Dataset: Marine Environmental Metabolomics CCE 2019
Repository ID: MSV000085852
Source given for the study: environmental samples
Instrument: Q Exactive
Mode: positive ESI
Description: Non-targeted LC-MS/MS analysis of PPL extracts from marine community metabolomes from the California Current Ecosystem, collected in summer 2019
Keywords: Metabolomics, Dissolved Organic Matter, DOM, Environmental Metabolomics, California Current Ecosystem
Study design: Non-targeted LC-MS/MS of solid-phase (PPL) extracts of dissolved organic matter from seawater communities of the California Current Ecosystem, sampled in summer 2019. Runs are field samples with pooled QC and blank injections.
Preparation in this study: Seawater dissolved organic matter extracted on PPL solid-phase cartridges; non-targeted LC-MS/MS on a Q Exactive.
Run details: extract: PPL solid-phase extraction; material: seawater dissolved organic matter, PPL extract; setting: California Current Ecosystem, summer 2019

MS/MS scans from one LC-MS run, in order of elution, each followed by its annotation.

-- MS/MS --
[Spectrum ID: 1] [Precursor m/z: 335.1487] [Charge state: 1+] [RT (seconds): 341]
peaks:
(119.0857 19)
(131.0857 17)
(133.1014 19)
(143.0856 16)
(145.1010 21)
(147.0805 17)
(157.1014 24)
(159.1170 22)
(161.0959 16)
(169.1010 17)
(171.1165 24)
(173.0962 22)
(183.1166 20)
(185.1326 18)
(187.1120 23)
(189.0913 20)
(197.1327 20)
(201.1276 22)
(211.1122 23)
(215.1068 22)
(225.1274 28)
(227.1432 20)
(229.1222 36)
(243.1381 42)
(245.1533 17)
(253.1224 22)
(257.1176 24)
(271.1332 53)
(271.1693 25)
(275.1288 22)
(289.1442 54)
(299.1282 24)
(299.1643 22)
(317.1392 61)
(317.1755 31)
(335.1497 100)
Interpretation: Composition C18H23O6+; not identified further. (p = 1.00).
Peak formulas, by exact mass: 119.0857 C9H11+; 131.0857 C10H11+; 133.1014 C10H13+; 143.0856 C11H11+ loss of C7H12O6; 147.0805 C10H11O+ loss of C8H12O5; 159.1170 C12H15+ loss of C6H8O6; 161.0959 C11H13O+ loss of C7H10O5; 169.1010 C13H13+ loss of C5H10O6; 171.1165 C13H15+ loss of C5H8O6; 183.1166 C14H15+ loss of C4H8O6; 185.1326 C14H17+ loss of C4H6O6; 187.1120 C13H15O+ loss of C5H8O5; 189.0913 C12H13O2+ loss of C6H10O4; 197.1327 C15H17+ loss of C3H6O6; 201.1276 C14H17O+ loss of C4H6O5; 211.1122 C15H15O+ loss of C3H8O5; 215.1068 C14H15O2+ loss of C4H8O4; 225.1274 C16H17O+ loss of C2H6O5; 227.1432 C16H19O+ loss of C2H4O5; 229.1222 C15H17O2+ loss of C3H6O4; 243.1381 C16H19O2+ loss of C2H4O4; 253.1224 C17H17O2+ loss of CH6O4; 257.1176 C16H17O3+ loss of C2H6O3; 271.1332 C17H19O3+ loss of CH2O2 + H2O; 275.1288 C16H19O4+ loss of C2H4O2; 289.1442 C17H21O4+ loss of CH2O2; 299.1282 C18H19O4+ loss of 2 H2O; 317.1392 C18H21O5+ loss of H2O; 335.1497 C18H23O6+ (precursor)

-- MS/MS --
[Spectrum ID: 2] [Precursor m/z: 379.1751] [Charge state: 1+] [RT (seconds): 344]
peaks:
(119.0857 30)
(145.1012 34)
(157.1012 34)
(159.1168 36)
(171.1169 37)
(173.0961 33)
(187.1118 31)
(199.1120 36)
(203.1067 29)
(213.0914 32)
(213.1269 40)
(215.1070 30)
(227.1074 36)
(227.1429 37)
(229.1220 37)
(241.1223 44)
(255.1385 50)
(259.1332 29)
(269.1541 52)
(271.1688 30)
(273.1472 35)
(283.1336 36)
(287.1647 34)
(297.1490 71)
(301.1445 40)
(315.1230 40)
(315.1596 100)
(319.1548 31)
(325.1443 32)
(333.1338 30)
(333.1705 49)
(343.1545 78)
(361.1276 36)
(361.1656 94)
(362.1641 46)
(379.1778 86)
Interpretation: Likely formula C20H26O7 ([M+H]+, ion C20H27O7+). (p = 0.94).
Peak formulas, by exact mass: 119.0857 C9H11+; 159.1168 C12H15+; 171.1169 C13H15+; 187.1118 C13H15O+ loss of C7H12O6; 199.1120 C14H15O+ loss of C6H12O6; 203.1067 C13H15O2+ loss of C7H12O5; 213.0914 C14H13O2+ loss of C6H14O5; 215.1070 C14H15O2+ loss of C6H12O5; 227.1074 C15H15O2+ loss of C5H12O5; 227.1429 C16H19O+ loss of C4H8O6; 241.1223 C16H17O2+ loss of C4H10O5; 255.1385 C17H19O2+ loss of C3H8O5; 259.1332 C16H19O3+ loss of C4H8O4; 269.1541 C18H21O2+ loss of C2H6O5; 283.1336 C18H19O3+ loss of C2H8O4; 287.1647 C18H23O3+ loss of C2H4O4; 297.1490 C19H21O3+ loss of CH6O4; 301.1445 C18H21O4+ loss of C2H6O3; 315.1230 C18H19O5+ loss of C2H8O2; 315.1596 C19H23O4+ loss of CH2O2 + H2O; 319.1548 C18H23O5+ loss of C2H4O2; 325.1443 C20H21O4+ loss of 3 H2O; 333.1338 C18H21O6+ loss of C2H6O; 333.1705 C19H25O5+ loss of CH2O2; 343.1545 C20H23O5+ loss of 2 H2O; 361.1656 C20H25O6+ loss of H2O; 379.1778 C20H27O7+ (precursor)

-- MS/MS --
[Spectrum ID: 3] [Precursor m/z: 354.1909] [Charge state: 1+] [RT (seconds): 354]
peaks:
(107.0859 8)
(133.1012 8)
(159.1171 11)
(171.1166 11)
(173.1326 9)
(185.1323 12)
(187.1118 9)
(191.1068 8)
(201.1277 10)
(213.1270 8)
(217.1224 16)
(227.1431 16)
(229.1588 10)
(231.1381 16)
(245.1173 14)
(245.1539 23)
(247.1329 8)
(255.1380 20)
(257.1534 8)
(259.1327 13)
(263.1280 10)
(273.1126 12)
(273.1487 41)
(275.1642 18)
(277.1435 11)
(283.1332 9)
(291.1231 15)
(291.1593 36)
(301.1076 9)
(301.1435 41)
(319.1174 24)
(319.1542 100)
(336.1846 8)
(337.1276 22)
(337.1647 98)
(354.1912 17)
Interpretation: Likely formula C18H24O6 ([M+NH4]+, ion C18H28NO6+). (p = 0.99).
Peak formulas, by exact mass: 107.0859 C8H11+; 133.1012 C10H13+; 159.1171 C12H15+ loss of C6H13NO6; 171.1166 C13H15+ loss of C5H13NO6; 173.1326 C13H17+ loss of C5H11NO6; 185.1323 C14H17+ loss of C4H11NO6; 187.1118 C13H15O+ loss of C5H13NO5; 191.1068 C12H15O2+ loss of C6H13NO4; 201.1277 C14H17O+ loss of C4H11NO5; 217.1224 C14H17O2+ loss of C4H11NO4; 227.1431 C16H19O+ loss of C2H9NO5; 229.1588 C16H21O+ loss of C2H7NO5; 231.1381 C15H19O2+ loss of C3H9NO4; 245.1173 C15H17O3+ loss of C3H11NO3; 245.1539 C16H21O2+ loss of C2H7NO4; 247.1329 C15H19O3+ loss of C3H9NO3; 255.1380 C17H19O2+ loss of CH9NO4; 263.1280 C15H19O4+ loss of C3H9NO2; 273.1126 C16H17O4+ loss of C2H11NO2; 273.1487 C17H21O3+ loss of CH7NO3; 275.1642 C17H23O3+ loss of CH5NO3; 277.1435 C16H21O4+ loss of C2H7NO2; 283.1332 C18H19O3+ loss of H9NO3; 291.1231 C16H19O5+ loss of C2H9NO; 291.1593 C17H23O4+ loss of CH5NO2; 319.1542 C18H23O5+ loss of H2O + NH3; 354.1912 C18H28NO6+ (precursor)

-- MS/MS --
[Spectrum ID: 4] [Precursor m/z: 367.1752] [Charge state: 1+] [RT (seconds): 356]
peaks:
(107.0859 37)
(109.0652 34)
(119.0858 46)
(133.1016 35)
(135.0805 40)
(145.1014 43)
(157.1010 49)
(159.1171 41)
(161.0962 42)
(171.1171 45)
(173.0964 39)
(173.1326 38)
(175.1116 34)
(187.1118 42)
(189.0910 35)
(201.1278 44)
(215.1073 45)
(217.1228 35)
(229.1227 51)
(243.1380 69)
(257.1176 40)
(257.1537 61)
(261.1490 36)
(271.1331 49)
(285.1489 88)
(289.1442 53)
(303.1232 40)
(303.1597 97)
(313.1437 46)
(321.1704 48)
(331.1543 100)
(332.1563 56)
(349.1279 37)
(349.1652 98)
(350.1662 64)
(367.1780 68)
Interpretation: Composition C19H27O7+; not identified further. (p = 1.00).
Peak formulas, by exact mass: 107.0859 C8H11+; 109.0652 C7H9O+; 119.0858 C9H11+; 133.1016 C10H13+; 135.0805 C9H11O+; 159.1171 C12H15+; 161.0962 C11H13O+; 171.1171 C13H15+ loss of C6H12O7; 173.1326 C13H17+ loss of C6H10O7; 175.1116 C12H15O+ loss of C7H12O6; 187.1118 C13H15O+ loss of C6H12O6; 189.0910 C12H13O2+ loss of C7H14O5; 201.1278 C14H17O+ loss of C5H10O6; 215.1073 C14H15O2+ loss of C5H12O5; 217.1228 C14H17O2+ loss of C5H10O5; 229.1227 C15H17O2+ loss of C4H10O5; 243.1380 C16H19O2+ loss of C3H8O5; 257.1176 C16H17O3+ loss of C3H10O4; 257.1537 C17H21O2+ loss of C2H6O5; 261.1490 C16H21O3+ loss of C3H6O4; 271.1331 C17H19O3+ loss of C2H8O4; 285.1489 C18H21O3+ loss of CH6O4; 289.1442 C17H21O4+ loss of C2H6O3; 303.1232 C17H19O5+ loss of C2H8O2; 303.1597 C18H23O4+ loss of CH2O2 + H2O; 313.1437 C19H21O4+ loss of 3 H2O; 321.1704 C18H25O5+ loss of CH2O2; 331.1543 C19H23O5+ loss of 2 H2O; 349.1652 C19H25O6+ loss of H2O; 367.1780 C19H27O7+ (precursor)

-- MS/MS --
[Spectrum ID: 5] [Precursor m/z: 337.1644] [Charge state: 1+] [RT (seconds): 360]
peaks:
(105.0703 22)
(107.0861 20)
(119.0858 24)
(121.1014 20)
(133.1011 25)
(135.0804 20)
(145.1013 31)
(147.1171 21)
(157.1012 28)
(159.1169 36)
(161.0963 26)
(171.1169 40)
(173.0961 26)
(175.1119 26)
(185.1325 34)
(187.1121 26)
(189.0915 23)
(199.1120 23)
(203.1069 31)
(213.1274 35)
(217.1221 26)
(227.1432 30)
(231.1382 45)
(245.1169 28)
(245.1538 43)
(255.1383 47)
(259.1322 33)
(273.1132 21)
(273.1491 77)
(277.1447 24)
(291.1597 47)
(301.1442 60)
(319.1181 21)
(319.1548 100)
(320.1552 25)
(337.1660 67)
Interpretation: Likely formula C18H24O6 ([M+H]+, ion C18H25O6+). (p = 0.96).
Peak formulas, by exact mass: 105.0703 C8H9+; 107.0861 C8H11+; 119.0858 C9H11+; 121.1014 C9H13+; 133.1011 C10H13+; 135.0804 C9H11O+; 147.1171 C11H15+ loss of C7H10O6; 159.1169 C12H15+ loss of C6H10O6; 161.0963 C11H13O+ loss of C7H12O5; 171.1169 C13H15+ loss of C5H10O6; 175.1119 C12H15O+ loss of C6H10O5; 185.1325 C14H17+ loss of C4H8O6; 187.1121 C13H15O+ loss of C5H10O5; 189.0915 C12H13O2+ loss of C6H12O4; 199.1120 C14H15O+ loss of C4H10O5; 203.1069 C13H15O2+ loss of C5H10O4; 213.1274 C15H17O+ loss of C3H8O5; 227.1432 C16H19O+ loss of C2H6O5; 231.1382 C15H19O2+ loss of C3H6O4; 245.1538 C16H21O2+ loss of C2H4O4; 255.1383 C17H19O2+ loss of CH6O4; 273.1132 C16H17O4+ loss of C2H8O2; 273.1491 C17H21O3+ loss of CH2O2 + H2O; 277.1447 C16H21O4+ loss of C2H4O2; 291.1597 C17H23O4+ loss of CH2O2; 301.1442 C18H21O4+ loss of 2 H2O; 319.1548 C18H23O5+ loss of H2O; 337.1660 C18H25O6+ (precursor)

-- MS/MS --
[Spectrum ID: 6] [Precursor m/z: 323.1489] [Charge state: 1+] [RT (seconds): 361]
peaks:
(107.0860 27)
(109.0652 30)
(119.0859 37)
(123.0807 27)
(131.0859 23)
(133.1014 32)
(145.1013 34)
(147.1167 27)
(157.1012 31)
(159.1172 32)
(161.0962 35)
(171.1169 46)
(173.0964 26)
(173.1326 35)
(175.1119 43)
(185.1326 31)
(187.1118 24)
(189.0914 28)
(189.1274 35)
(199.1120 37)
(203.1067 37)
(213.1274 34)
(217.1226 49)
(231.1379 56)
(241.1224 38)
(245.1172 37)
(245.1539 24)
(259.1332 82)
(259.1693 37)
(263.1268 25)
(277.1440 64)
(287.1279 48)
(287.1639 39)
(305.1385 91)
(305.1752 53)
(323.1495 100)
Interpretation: Likely formula C17H22O6 ([M+H]+, ion C17H23O6+). (p = 0.91).
Peak formulas, by exact mass: 107.0860 C8H11+; 109.0652 C7H9O+; 119.0859 C9H11+; 123.0807 C8H11O+; 131.0859 C10H11+ loss of C7H12O6; 133.1014 C10H13+ loss of C7H10O6; 147.1167 C11H15+ loss of C6H8O6; 159.1172 C12H15+ loss of C5H8O6; 161.0962 C11H13O+ loss of C6H10O5; 171.1169 C13H15+ loss of C4H8O6; 173.1326 C13H17+ loss of C4H6O6; 175.1119 C12H15O+ loss of C5H8O5; 185.1326 C14H17+ loss of C3H6O6; 187.1118 C13H15O+ loss of C4H8O5; 189.0914 C12H13O2+ loss of C5H10O4; 189.1274 C13H17O+ loss of C4H6O5; 199.1120 C14H15O+ loss of C3H8O5; 203.1067 C13H15O2+ loss of C4H8O4; 213.1274 C15H17O+ loss of C2H6O5; 217.1226 C14H17O2+ loss of C3H6O4; 231.1379 C15H19O2+ loss of C2H4O4; 241.1224 C16H17O2+ loss of CH6O4; 245.1172 C15H17O3+ loss of C2H6O3; 245.1539 C16H21O2+ loss of CH2O4; 259.1332 C16H19O3+ loss of CH2O2 + H2O; 277.1440 C16H21O4+ loss of CH2O2; 287.1279 C17H19O4+ loss of 2 H2O; 305.1385 C17H21O5+ loss of H2O; 323.1495 C17H23O6+ (precursor)

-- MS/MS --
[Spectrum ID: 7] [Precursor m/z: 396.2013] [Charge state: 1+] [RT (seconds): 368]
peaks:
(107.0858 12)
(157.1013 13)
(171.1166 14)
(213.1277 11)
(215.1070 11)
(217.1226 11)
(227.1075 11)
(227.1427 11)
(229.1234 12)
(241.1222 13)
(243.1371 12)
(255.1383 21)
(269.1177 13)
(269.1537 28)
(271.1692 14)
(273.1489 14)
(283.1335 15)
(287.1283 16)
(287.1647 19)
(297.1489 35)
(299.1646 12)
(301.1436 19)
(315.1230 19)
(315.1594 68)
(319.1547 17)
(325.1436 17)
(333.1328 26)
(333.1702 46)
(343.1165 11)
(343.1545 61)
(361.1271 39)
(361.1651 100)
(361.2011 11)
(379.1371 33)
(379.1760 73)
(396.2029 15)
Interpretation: Likely formula C20H26O7 ([M+NH4]+, ion C20H30NO7+). (p = 0.98).
Peak formulas, by exact mass: 107.0858 C8H11+; 171.1166 C13H15+; 213.1277 C15H17O+ loss of C5H13NO6; 215.1070 C14H15O2+ loss of C6H15NO5; 217.1226 C14H17O2+ loss of C6H13NO5; 229.1234 C15H17O2+ loss of C5H13NO5; 255.1383 C17H19O2+ loss of C3H11NO5; 269.1177 C17H17O3+ loss of C3H13NO4; 269.1537 C18H21O2+ loss of C2H9NO5; 273.1489 C17H21O3+ loss of C3H9NO4; 283.1335 C18H19O3+ loss of C2H11NO4; 287.1283 C17H19O4+ loss of C3H11NO3; 287.1647 C18H23O3+ loss of C2H7NO4; 297.1489 C19H21O3+ loss of CH9NO4; 299.1646 C19H23O3+ loss of CH7NO4; 301.1436 C18H21O4+ loss of C2H9NO3; 315.1230 C18H19O5+ loss of C2H11NO2; 315.1594 C19H23O4+ loss of CH7NO3; 319.1547 C18H23O5+ loss of C2H7NO2; 325.1436 C20H21O4+ loss of H9NO3; 333.1702 C19H25O5+ loss of CH5NO2; 343.1545 C20H23O5+ loss of 2 H2O + NH3; 361.1651 C20H25O6+ loss of H2O + NH3; 379.1760 C20H27O7+ loss of NH3; 396.2029 C20H30NO7+ (precursor)

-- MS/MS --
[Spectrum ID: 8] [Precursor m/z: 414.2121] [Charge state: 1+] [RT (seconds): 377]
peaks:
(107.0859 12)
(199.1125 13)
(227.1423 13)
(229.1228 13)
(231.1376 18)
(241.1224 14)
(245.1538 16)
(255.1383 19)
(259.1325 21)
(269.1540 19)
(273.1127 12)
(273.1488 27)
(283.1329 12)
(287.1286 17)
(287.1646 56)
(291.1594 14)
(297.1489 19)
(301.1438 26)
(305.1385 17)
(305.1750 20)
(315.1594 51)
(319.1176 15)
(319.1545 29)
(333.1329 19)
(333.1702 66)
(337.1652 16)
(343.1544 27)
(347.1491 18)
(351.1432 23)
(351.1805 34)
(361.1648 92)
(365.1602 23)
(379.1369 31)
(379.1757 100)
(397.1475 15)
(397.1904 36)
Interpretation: Likely formula C20H28O8 ([M+NH4]+, ion C20H32NO8+). (p = 0.98).
Peak formulas, by exact mass: 107.0859 C8H11+; 199.1125 C14H15O+; 245.1538 C16H21O2+ loss of C4H11NO6; 255.1383 C17H19O2+ loss of C3H13NO6; 269.1540 C18H21O2+ loss of C2H11NO6; 273.1488 C17H21O3+ loss of C3H11NO5; 287.1286 C17H19O4+ loss of C3H13NO4; 287.1646 C18H23O3+ loss of C2H9NO5; 291.1594 C17H23O4+ loss of C3H9NO4; 297.1489 C19H21O3+ loss of CH11NO5; 301.1438 C18H21O4+ loss of C2H11NO4; 305.1385 C17H21O5+ loss of C3H11NO3; 305.1750 C18H25O4+ loss of C2H7NO4; 315.1594 C19H23O4+ loss of CH9NO4; 319.1545 C18H23O5+ loss of C2H9NO3; 333.1702 C19H25O5+ loss of CH7NO3; 337.1652 C18H25O6+ loss of C2H7NO2; 343.1544 C20H23O5+ loss of H9NO3; 351.1805 C19H27O6+ loss of CH5NO2; 361.1648 C20H25O6+ loss of 2 H2O + NH3; 365.1602 C19H25O7+ loss of CH7NO; 379.1757 C20H27O7+ loss of H2O + NH3

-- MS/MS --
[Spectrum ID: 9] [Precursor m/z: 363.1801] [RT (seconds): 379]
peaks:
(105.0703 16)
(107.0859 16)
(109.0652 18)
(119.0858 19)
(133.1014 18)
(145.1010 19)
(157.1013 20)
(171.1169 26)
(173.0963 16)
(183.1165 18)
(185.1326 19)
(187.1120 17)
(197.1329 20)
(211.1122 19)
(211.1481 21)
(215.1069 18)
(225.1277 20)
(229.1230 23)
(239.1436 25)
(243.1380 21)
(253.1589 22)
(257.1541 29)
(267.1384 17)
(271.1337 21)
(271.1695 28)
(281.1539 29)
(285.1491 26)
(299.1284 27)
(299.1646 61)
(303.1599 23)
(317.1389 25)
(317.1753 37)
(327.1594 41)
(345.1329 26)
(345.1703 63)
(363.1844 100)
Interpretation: No confident match or formula.

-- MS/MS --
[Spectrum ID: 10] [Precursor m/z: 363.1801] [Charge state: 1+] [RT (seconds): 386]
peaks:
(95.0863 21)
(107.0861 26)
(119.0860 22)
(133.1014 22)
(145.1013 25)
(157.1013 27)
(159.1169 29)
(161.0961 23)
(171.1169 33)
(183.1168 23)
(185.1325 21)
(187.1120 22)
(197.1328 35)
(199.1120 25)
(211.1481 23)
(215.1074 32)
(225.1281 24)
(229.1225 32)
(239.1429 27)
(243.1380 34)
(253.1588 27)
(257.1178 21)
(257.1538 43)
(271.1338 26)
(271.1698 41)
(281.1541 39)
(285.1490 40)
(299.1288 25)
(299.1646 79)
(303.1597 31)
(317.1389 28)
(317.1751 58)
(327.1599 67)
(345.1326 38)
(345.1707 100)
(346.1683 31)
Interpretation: Unknown.
